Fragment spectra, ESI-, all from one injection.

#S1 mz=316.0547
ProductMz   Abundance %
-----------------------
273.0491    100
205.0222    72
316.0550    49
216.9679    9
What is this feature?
[M-H]- of C12H10F3N3O4: nilutamide, CC1(C)NC(=O)N(c2ccc([N+](=O)[O-])c(C(F)(F)F)c2)C1=O.
Candidates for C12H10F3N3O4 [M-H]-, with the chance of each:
  0.95 nilutamide, CC1(C)NC(=O)N(c2ccc([N+](=O)[O-])c(C(F)(F)F)c2)C1=O
  0.05 something else

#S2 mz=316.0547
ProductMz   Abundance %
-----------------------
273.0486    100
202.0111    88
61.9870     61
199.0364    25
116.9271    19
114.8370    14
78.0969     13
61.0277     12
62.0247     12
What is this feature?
The ion is C12H9F3N3O4-.

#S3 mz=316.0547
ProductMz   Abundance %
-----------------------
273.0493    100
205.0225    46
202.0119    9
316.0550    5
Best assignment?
[M-H]- of C12H10F3N3O4: nilutamide, CC1(C)NC(=O)N(c2ccc([N+](=O)[O-])c(C(F)(F)F)c2)C1=O. Likely class: Azolidines.
Candidates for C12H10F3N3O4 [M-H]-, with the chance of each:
  0.95 nilutamide, CC1(C)NC(=O)N(c2ccc([N+](=O)[O-])c(C(F)(F)F)c2)C1=O
  0.05 something else

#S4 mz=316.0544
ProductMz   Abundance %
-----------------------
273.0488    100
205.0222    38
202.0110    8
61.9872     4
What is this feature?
[M-H]- of C12H10F3N3O4: nilutamide, CC1(C)NC(=O)N(c2ccc([N+](=O)[O-])c(C(F)(F)F)c2)C1=O. Likely class: Azolidines.
Candidates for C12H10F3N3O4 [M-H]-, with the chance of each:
  0.95 nilutamide, CC1(C)NC(=O)N(c2ccc([N+](=O)[O-])c(C(F)(F)F)c2)C1=O
  0.05 something else

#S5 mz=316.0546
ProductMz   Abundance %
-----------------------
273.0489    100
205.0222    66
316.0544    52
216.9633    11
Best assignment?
[M-H]- of C12H10F3N3O4: nilutamide, CC1(C)NC(=O)N(c2ccc([N+](=O)[O-])c(C(F)(F)F)c2)C1=O.
Candidates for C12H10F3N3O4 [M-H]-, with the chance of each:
  0.95 nilutamide, CC1(C)NC(=O)N(c2ccc([N+](=O)[O-])c(C(F)(F)F)c2)C1=O
  0.05 something else

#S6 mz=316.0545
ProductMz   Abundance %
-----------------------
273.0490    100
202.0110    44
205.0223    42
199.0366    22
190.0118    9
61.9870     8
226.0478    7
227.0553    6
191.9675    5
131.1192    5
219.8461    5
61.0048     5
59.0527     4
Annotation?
[M-H]- of C12H10F3N3O4: nilutamide, CC1(C)NC(=O)N(c2ccc([N+](=O)[O-])c(C(F)(F)F)c2)C1=O.
Candidates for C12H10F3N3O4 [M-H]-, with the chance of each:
  0.98 nilutamide, CC1(C)NC(=O)N(c2ccc([N+](=O)[O-])c(C(F)(F)F)c2)C1=O
  0.02 something else

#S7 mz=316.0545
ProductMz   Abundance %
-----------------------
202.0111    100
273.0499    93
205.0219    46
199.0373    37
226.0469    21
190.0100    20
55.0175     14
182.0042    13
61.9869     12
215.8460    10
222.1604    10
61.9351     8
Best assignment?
The ion is C12H9F3N3O4-. Likely class: Azolidines.

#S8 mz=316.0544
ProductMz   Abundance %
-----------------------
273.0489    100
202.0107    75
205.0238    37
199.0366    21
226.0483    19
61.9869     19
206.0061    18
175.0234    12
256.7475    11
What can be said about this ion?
The ion is C12H9F3N3O4-. Likely class: Azolidines.

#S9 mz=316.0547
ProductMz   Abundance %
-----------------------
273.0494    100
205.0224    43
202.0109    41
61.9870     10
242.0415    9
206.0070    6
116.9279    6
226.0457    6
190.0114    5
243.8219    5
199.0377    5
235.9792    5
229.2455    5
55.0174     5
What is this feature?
The ion is C12H9F3N3O4-.

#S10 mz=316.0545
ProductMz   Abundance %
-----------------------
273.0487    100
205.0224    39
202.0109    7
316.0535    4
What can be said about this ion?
[M-H]- of C12H10F3N3O4: nilutamide, CC1(C)NC(=O)N(c2ccc([N+](=O)[O-])c(C(F)(F)F)c2)C1=O.
Candidates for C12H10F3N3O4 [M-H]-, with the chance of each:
  0.95 nilutamide, CC1(C)NC(=O)N(c2ccc([N+](=O)[O-])c(C(F)(F)F)c2)C1=O
  0.05 something else

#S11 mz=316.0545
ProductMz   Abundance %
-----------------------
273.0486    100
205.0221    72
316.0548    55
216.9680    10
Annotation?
[M-H]- of C12H10F3N3O4: nilutamide, CC1(C)NC(=O)N(c2ccc([N+](=O)[O-])c(C(F)(F)F)c2)C1=O.
Candidates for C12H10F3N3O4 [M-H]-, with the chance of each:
  0.94 nilutamide, CC1(C)NC(=O)N(c2ccc([N+](=O)[O-])c(C(F)(F)F)c2)C1=O
  0.06 something else

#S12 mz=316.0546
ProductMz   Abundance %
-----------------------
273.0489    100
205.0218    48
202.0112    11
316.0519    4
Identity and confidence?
[M-H]- of C12H10F3N3O4: nilutamide, CC1(C)NC(=O)N(c2ccc([N+](=O)[O-])c(C(F)(F)F)c2)C1=O. Likely class: Azolidines.
Candidates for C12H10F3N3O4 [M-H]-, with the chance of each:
  0.95 nilutamide, CC1(C)NC(=O)N(c2ccc([N+](=O)[O-])c(C(F)(F)F)c2)C1=O
  0.05 something else

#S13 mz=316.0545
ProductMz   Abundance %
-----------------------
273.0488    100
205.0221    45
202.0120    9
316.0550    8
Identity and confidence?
[M-H]- of C12H10F3N3O4: nilutamide, CC1(C)NC(=O)N(c2ccc([N+](=O)[O-])c(C(F)(F)F)c2)C1=O. Likely class: Azolidines.
Candidates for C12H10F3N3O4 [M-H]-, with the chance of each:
  0.95 nilutamide, CC1(C)NC(=O)N(c2ccc([N+](=O)[O-])c(C(F)(F)F)c2)C1=O
  0.05 something else

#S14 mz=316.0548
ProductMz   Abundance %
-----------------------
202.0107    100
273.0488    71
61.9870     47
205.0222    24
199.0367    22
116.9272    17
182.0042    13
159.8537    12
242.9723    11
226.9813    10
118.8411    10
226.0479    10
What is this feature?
The ion is C12H9F3N3O4-.

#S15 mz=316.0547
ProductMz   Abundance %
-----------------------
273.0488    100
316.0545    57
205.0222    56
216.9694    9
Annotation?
[M-H]- of C12H10F3N3O4: nilutamide, CC1(C)NC(=O)N(c2ccc([N+](=O)[O-])c(C(F)(F)F)c2)C1=O. Likely class: Azolidines.
Candidates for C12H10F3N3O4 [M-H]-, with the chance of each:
  0.94 nilutamide, CC1(C)NC(=O)N(c2ccc([N+](=O)[O-])c(C(F)(F)F)c2)C1=O
  0.06 something else

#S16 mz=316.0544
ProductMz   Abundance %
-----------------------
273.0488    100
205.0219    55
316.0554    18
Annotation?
[M-H]- of C12H10F3N3O4: nilutamide, CC1(C)NC(=O)N(c2ccc([N+](=O)[O-])c(C(F)(F)F)c2)C1=O.
Candidates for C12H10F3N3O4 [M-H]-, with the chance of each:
  0.95 nilutamide, CC1(C)NC(=O)N(c2ccc([N+](=O)[O-])c(C(F)(F)F)c2)C1=O
  0.05 something else

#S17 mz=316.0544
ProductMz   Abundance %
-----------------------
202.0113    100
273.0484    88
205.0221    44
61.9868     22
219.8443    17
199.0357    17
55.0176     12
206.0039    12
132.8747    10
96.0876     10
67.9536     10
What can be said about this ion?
The ion is C12H9F3N3O4-.

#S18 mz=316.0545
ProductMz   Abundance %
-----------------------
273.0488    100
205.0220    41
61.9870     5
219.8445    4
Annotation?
[M-H]- of C12H10F3N3O4: nilutamide, CC1(C)NC(=O)N(c2ccc([N+](=O)[O-])c(C(F)(F)F)c2)C1=O.
Candidates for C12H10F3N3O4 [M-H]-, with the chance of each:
  0.95 nilutamide, CC1(C)NC(=O)N(c2ccc([N+](=O)[O-])c(C(F)(F)F)c2)C1=O
  0.05 something else

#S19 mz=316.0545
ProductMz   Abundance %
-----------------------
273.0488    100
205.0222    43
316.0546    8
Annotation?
[M-H]- of C12H10F3N3O4: nilutamide, CC1(C)NC(=O)N(c2ccc([N+](=O)[O-])c(C(F)(F)F)c2)C1=O.
Candidates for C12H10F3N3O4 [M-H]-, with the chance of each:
  0.95 nilutamide, CC1(C)NC(=O)N(c2ccc([N+](=O)[O-])c(C(F)(F)F)c2)C1=O
  0.05 something else

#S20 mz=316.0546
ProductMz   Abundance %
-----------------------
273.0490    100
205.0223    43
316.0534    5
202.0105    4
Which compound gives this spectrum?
[M-H]- of C12H10F3N3O4: nilutamide, CC1(C)NC(=O)N(c2ccc([N+](=O)[O-])c(C(F)(F)F)c2)C1=O. Likely class: Azolidines.
Candidates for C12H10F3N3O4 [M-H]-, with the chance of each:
  0.95 nilutamide, CC1(C)NC(=O)N(c2ccc([N+](=O)[O-])c(C(F)(F)F)c2)C1=O
  0.05 something else

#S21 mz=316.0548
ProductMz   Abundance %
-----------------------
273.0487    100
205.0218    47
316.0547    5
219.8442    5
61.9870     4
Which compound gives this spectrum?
[M-H]- of C12H10F3N3O4: nilutamide, CC1(C)NC(=O)N(c2ccc([N+](=O)[O-])c(C(F)(F)F)c2)C1=O. Likely class: Azolidines.
Candidates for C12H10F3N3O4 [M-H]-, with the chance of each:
  1.00 nilutamide, CC1(C)NC(=O)N(c2ccc([N+](=O)[O-])c(C(F)(F)F)c2)C1=O
  0.00 something else

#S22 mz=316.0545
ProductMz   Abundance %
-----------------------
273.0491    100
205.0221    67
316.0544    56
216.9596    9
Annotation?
[M-H]- of C12H10F3N3O4: nilutamide, CC1(C)NC(=O)N(c2ccc([N+](=O)[O-])c(C(F)(F)F)c2)C1=O.
Candidates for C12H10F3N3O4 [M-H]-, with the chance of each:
  0.95 nilutamide, CC1(C)NC(=O)N(c2ccc([N+](=O)[O-])c(C(F)(F)F)c2)C1=O
  0.05 something else

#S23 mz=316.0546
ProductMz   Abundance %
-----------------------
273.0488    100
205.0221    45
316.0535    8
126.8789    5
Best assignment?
[M-H]- of C12H10F3N3O4: nilutamide, CC1(C)NC(=O)N(c2ccc([N+](=O)[O-])c(C(F)(F)F)c2)C1=O.
Candidates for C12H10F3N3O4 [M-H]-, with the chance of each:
  1.00 nilutamide, CC1(C)NC(=O)N(c2ccc([N+](=O)[O-])c(C(F)(F)F)c2)C1=O
  0.00 something else

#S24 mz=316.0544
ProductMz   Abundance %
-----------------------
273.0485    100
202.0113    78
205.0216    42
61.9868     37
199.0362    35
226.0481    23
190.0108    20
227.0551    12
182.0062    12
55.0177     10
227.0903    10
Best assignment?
The ion is C12H9F3N3O4-.
